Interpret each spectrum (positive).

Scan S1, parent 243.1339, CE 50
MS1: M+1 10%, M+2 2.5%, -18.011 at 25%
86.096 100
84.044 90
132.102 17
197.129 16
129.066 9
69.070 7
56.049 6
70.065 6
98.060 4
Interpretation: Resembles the [M+H]+ spectrum of Pyroglutamylvaline (CC(C)C(NC(=O)C1CCC(=O)N1)C(=O)O, m/z 229.1183); the precursor differs by +CH2. Ion C11H19N2O4+, neutral C11H18N2O4. Probably one more CH2 (methylated form or homolog); the site is not known. The formula is firmer than the structure. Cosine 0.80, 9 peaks. It comes off at 1.7 min.

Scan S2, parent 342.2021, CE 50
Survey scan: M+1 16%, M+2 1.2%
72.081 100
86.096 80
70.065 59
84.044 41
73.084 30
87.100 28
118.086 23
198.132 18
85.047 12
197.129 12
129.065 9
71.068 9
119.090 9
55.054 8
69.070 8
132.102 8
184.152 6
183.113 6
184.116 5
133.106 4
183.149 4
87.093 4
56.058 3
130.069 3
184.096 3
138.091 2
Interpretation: Composition C16H28N3O5+; not identified further. It comes off at 1.7 min.

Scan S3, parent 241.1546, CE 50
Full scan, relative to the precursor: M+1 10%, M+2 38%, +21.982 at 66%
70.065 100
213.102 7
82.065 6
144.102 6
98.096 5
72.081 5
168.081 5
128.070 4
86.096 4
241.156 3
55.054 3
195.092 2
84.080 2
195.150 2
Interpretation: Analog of Pro-ile (CCC(C)C(NC(=O)C1CCCN1)C(=O)O); mass difference +12.0000, +C. That gives C12H20N2O3 ([M+H]+). The formula is firmer than the structure. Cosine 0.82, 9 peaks. It comes off at 1.7 min.

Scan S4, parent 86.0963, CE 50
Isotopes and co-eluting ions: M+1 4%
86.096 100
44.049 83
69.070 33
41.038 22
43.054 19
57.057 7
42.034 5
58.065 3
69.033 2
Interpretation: Composition C5H12N+; not identified further. Possibly formed in the source. It comes off at 1.7 min.

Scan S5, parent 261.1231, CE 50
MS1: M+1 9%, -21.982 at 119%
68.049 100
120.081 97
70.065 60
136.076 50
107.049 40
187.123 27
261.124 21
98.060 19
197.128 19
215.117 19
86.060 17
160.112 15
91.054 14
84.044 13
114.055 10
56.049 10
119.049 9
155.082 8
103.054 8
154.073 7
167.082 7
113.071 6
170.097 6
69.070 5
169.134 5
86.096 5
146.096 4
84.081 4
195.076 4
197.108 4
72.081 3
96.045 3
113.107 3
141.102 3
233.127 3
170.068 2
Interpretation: Composition C14H17N2O3+; not identified further. It comes off at 1.7 min.
Candidates for C14H16N2O3 [M+H]+, with the chance of each: cyclo(-L-Phe-D-6-Hyp), O=C1C(Cc2ccccc2)N=C(O)C2(O)CCCN12 (0.13); cyclo(Phe-4-Hyp), O=C1C(Cc2ccccc2)N=C(O)C2CC(O)CN12 (0.06); 3S-hydroxylcyclo(S-Pro-S-Phe), O=C1NC(Cc2ccccc2)C(=O)N2C(O)CCC12 (0.06); something else (0.75)

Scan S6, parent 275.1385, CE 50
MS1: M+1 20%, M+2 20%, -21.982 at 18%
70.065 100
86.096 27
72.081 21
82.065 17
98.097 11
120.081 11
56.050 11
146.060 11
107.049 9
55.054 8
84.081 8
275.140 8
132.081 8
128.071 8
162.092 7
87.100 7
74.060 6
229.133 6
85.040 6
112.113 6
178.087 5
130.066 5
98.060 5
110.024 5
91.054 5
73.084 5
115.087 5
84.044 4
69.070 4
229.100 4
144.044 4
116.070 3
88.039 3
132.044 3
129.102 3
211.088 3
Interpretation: Ion formula probably C15H19N2O3+. It comes off at 1.7 min.

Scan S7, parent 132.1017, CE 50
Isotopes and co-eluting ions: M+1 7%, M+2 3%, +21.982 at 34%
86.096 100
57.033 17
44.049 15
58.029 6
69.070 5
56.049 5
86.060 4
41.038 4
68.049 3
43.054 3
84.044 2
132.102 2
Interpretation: Formula C6H13NO2, ion [M+H]+. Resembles Leucine (CC(C)CC(N)C(=O)O) but not peak for peak; possibly an isomer. Could also be Norleucine (CCCCC(N)C(=O)O). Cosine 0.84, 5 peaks. Co-elutes with S1, which gives this ion as a fragment: possibly formed in the source. It comes off at 1.7 min.

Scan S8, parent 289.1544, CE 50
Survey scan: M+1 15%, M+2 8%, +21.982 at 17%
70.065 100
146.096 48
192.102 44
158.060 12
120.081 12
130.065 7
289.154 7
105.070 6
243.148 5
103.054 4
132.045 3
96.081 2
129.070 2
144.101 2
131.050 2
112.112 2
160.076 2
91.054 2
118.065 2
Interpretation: Likely formula C16H20N2O3 ([M+H]+, ion C16H21N2O3+). It comes off at 1.7 min.

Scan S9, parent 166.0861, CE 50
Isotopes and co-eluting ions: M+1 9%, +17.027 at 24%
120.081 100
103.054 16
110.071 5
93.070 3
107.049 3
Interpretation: Composition C9H12NO2+; not identified further. Possibly formed in the source. It comes off at 1.7 min.

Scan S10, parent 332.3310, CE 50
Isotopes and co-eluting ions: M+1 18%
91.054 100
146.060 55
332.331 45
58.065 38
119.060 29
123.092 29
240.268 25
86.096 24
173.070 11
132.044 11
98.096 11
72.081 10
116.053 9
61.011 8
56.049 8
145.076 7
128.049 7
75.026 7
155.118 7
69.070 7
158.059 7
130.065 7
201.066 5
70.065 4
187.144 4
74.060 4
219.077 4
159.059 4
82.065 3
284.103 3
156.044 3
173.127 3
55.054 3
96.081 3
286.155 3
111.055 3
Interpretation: Composition C23H42N+; not identified further. Class: Benzene and substituted derivatives. It comes off at 1.7 min.

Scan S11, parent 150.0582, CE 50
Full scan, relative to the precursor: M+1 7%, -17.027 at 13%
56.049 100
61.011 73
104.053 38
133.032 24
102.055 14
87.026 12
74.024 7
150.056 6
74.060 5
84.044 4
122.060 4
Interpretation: C5H11NO2S, seen as [M+H]+. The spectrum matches Methionine, CSCCC(N)C(=O)O (MSI level 2). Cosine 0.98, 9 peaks. It comes off at 1.7 min.

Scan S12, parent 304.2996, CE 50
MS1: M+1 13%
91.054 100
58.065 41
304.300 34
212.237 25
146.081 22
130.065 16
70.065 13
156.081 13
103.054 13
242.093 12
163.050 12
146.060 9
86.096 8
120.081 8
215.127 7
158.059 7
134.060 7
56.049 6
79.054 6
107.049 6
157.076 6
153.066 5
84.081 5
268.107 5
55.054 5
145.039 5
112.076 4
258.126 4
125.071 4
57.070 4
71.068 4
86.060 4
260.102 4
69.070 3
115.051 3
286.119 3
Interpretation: Composition C21H38N+; not identified further. It comes off at 1.7 min.

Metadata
Source: Escherichia coli
Instrument: Thermo Orbitrap Exploris 240
Run details: strain: clinical isolate; material: culture supernatant; dose: 4x MIC; time: 2 h
Title: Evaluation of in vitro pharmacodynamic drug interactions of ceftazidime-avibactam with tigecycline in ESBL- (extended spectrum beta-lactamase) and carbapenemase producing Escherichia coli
